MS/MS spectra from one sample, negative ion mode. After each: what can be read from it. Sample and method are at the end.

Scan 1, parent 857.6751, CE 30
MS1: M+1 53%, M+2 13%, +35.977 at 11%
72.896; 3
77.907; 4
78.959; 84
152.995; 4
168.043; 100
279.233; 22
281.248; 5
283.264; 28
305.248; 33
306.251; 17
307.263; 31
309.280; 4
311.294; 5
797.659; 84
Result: Lipid SM 42:2;O2 (C47H93N2O6P, [M+HCOO]-); chains and positions are not fixed. Retention 20.3 min.
Peak formulas, by exact mass: 78.959: O3P- | 168.043: C4H11NO4P- | 279.233: C18H31O2- | 281.248: C18H33O2- | 283.264: C18H35O2- | 305.248: C20H33O2- | 307.263: C20H35O2- | 309.280: C20H37O2-

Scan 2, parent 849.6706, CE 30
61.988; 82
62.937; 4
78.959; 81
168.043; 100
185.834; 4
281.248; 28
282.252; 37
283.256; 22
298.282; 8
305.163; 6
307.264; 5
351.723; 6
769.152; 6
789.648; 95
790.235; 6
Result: Ion formula C46H94N2O9P-; adduct and structure open. Retention 20.3 min.
Peak formulas, by exact mass: 78.959: O3P- | 168.043: C4H11NO4P- | 281.248: C18H33O2- | 305.163: C13H26N2O4P- | 307.264: C20H35O2- | 789.648: C44H90N2O7P-

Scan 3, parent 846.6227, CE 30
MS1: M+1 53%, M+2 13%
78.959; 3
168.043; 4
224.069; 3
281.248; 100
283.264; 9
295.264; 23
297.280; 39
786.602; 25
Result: PC 18:1_19:0, C45H88NO8P, [M+HCOO]-; phosphatidylcholine by its class-specific fragments. Double-bond positions are not determined. Retention 20.4 min.
Peak formulas, by exact mass: 281.248: C18H33O2- | 283.264: C18H35O2- | 295.264: C19H35O2- | 297.280: C19H37O2- | 786.602: C44H85NO8P-

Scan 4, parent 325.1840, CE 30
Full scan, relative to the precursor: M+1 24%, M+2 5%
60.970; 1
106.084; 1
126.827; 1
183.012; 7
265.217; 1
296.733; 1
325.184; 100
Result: Ion C18H29O3S-, likely [M-H]- of C18H30O3S; structure open. Retention 20.4 min.
Peak formulas, by exact mass: 183.012: C8H7O3S- | 265.217: C17H29O2- | 325.184: C18H29O3S- (precursor)
Chance of each structure for C18H30O3S [M-H]-: Dodecylbenzenesulfonic acid, CCCCCCCCCCCCc1ccc(S(=O)(=O)O)cc1 0.30 | 4-dodecan-3-ylbenzenesulfonic acid, CCCCCCCCCC(CC)c1ccc(S(=O)(=O)O)cc1 0.11 | 2-dodecylbenzenesulfonic acid, CCCCCCCCCCCCc1ccccc1S(=O)(=O)O 0.06 | 3-(4,6,8-trimethylnonan-2-yl)benzenesulfonic acid, CC(C)CC(C)CC(C)CC(C)c1cccc(S(=O)(=O)O)c1 0.03 | none of these 0.50

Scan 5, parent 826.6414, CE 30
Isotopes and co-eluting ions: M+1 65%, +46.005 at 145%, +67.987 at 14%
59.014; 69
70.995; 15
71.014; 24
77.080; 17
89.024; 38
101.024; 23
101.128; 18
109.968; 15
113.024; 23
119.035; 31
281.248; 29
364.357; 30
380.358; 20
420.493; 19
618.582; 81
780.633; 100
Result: Ion formula C47H88NO10-; adduct and structure open. Retention 20.4 min.
Peak formulas, by exact mass: 59.014: C2H3O2- | 71.014: C3H3O2- | 89.024: C3H5O3- | 101.024: C4H5O3- | 113.024: C5H5O3- | 119.035: C4H7O4- | 281.248: C18H33O2- | 364.357: C24H46NO- | 618.582: C40H76NO3- | 780.633: C46H86NO8-

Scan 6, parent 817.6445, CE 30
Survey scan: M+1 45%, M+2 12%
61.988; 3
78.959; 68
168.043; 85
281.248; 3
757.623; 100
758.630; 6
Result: SM 39:1;O2, C44H89N2O6P, [M+HCOO]-; sphingomyelin by its class-specific fragments. Sum composition; the individual chains are not resolved. Retention 20.5 min.
Peak formulas, by exact mass: 78.959: O3P- | 168.043: C4H11NO4P- | 757.623: C43H86N2O6P-

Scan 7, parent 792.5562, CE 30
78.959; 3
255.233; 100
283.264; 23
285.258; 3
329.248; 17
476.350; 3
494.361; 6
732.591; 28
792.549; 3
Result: Ion C45H79NO8P-, likely [M-H]- of C45H80NO8P; structure open. Class: Glycerophospholipids. Retention 20.5 min.
Peak formulas, by exact mass: 255.233: C16H31O2- | 283.264: C18H35O2- | 329.248: C22H33O2- | 494.361: C25H53NO6P- | 792.549: C45H79NO8P- (precursor)
Chance of each structure for C45H80NO8P [M-H]-: PE-NMe2(22:5(4Z,7Z,10Z,13Z,16Z)/16:0), CCCCCC=CCC=CCC=CCC=CCC=CCCC(=O)OCC(COP(=O)(O)OCCN(C)C)OC(=O)CCCCCCCCCCCCCCC 0.17 | PE-NMe2(16:0/22:5(4Z,7Z,10Z,13Z,16Z)), CCCCCC=CCC=CCC=CCC=CCC=CCCC(=O)OC(COC(=O)CCCCCCCCCCCCCCC)COP(=O)(O)OCCN(C)C 0.15 | none of these 0.68

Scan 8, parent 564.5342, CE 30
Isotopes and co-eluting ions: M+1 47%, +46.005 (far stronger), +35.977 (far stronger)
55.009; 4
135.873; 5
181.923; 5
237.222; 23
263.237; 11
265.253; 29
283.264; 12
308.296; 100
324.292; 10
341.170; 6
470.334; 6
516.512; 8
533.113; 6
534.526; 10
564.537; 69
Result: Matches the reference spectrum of Cer 36:1;O2: C36H71NO3, ion [M-H]-. Sum composition; the individual chains are not resolved. Retention 20.5 min.
Peak formulas, by exact mass: 237.222: C16H29O- | 263.237: C18H31O- | 265.253: C18H33O- | 283.264: C18H35O2- | 308.296: C20H38NO- | 564.537: C36H70NO3- (precursor)

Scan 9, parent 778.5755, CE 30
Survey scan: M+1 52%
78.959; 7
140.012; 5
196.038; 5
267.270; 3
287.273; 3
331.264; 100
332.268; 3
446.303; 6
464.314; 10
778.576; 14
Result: Ion formula C45H81NO7P-; adduct and structure open. Retention 20.5 min.
Peak formulas, by exact mass: 78.959: O3P- | 140.012: C2H7NO4P- | 196.038: C5H11NO5P- | 331.264: C22H35O2- | 446.303: C23H45NO5P- | 464.314: C23H47NO6P- | 778.576: C45H81NO7P- (precursor)

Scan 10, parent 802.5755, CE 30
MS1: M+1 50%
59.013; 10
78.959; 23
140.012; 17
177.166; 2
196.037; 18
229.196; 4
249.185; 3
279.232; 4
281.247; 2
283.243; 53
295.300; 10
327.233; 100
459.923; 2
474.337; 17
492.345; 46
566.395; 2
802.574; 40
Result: Ion C47H81NO7P-, likely [M-H]- of C47H82NO7P; structure open. Retention 20.5 min.
Peak formulas, by exact mass: 59.013: C2H3O2- | 78.959: O3P- | 140.012: C2H7NO4P- | 196.037: C5H11NO5P- | 283.243: C21H31- | 295.300: C20H39O- | 327.233: C22H31O2- | 492.345: C25H51NO6P- | 802.574: C47H81NO7P- (precursor)

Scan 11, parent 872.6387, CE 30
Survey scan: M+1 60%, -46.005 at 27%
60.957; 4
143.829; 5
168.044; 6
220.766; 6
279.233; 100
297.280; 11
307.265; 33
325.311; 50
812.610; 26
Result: Ion formula C48H91NO10P-; adduct and structure open. Class: Glycerophospholipids. Retention 20.5 min.
Peak formulas, by exact mass: 168.044: C4H11NO4P- | 279.233: C18H31O2- | 297.280: C19H37O2- | 325.311: C21H41O2-

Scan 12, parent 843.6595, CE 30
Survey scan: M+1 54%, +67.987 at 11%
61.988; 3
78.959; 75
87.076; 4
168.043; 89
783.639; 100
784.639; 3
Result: sphingomyelin; SM 41:2;O2; C46H91N2O6P; [M+HCOO]-. Retention 20.6 min.
Peak formulas, by exact mass: 78.959: O3P- | 168.043: C4H11NO4P- | 783.639: C45H88N2O6P-

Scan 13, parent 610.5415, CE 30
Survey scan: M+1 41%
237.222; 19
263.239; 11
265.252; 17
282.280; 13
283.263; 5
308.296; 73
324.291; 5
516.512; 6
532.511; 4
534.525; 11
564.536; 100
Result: Ion formula C37H72NO5-; adduct and structure open. Class: Sphingolipids. Retention 20.6 min.
Peak formulas, by exact mass: 237.222: C16H29O- | 263.239: C18H31O- | 282.280: C18H36NO- | 283.263: C18H35O2- | 308.296: C20H38NO- | 324.291: C20H38NO2- | 534.525: C35H68NO2- | 564.536: C36H70NO3-

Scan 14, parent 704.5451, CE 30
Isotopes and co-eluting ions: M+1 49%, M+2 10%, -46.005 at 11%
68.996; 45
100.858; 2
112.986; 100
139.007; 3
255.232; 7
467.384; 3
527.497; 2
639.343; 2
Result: Ion formula C40H73F3NO5-; adduct and structure open. Another ion of the same compound would help confirm this. Retention 20.6 min.
Peak formulas, by exact mass: 68.996: CF3- | 112.986: C2F3O2- | 255.232: C16H31O2-

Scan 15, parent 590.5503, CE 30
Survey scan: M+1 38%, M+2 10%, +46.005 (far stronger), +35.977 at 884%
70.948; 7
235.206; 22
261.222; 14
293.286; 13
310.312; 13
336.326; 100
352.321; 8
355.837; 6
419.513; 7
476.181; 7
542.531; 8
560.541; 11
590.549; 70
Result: Ion formula C38H72NO3-; adduct and structure open. Retention 20.6 min.
Peak formulas, by exact mass: 235.206: C16H27O- | 261.222: C18H29O- | 310.312: C20H40NO- | 336.326: C22H42NO- | 352.321: C22H42NO2- | 542.531: C37H68NO- | 560.541: C37H70NO2- | 590.549: C38H72NO3- (precursor)

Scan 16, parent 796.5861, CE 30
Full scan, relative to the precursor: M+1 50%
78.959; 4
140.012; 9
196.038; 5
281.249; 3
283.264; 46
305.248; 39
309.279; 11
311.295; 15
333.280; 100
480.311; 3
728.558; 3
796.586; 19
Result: phosphatidylethanolamine; PE 18:0_22:3; C45H84NO8P; [M-H]-. Retention 20.7 min.
Peak formulas, by exact mass: 140.012: C2H7NO4P- | 196.038: C5H11NO5P- | 283.264: C18H35O2- | 305.248: C20H33O2- | 309.279: C20H37O2- | 311.295: C20H39O2- | 333.280: C22H37O2- | 796.586: C45H83NO8P- (precursor)

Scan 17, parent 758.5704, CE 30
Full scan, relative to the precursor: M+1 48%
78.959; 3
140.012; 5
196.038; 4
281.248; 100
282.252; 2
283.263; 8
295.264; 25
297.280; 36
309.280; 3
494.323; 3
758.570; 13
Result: [M-H]- of PE 18:1_19:0, C42H82NO8P (rule-based lipid annotation). Retention 20.7 min.
Peak formulas, by exact mass: 140.012: C2H7NO4P- | 281.248: C18H33O2- | 283.263: C18H35O2- | 295.264: C19H35O2- | 297.280: C19H37O2- | 758.570: C42H81NO8P- (precursor)

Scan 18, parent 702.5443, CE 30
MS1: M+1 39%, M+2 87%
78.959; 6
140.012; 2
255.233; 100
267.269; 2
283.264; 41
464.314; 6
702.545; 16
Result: Ion C39H77NO7P-, likely [M-H]- of C39H78NO7P; structure open. Retention 20.7 min.
Peak formulas, by exact mass: 78.959: O3P- | 255.233: C16H31O2- | 283.264: C18H35O2- | 464.314: C23H47NO6P- | 702.545: C39H77NO7P- (precursor)

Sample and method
MS platform: Thermo Q Exactive Orbitrap
Run type: pooled QC
Method: negative mode
Run details: treatment: Control Diet; chromatography: Reversed phase; Imtakt Cadenza CD-C18 (150 x 2.1mm, 3um); genotype: CHCHD10 S55L Het
Title: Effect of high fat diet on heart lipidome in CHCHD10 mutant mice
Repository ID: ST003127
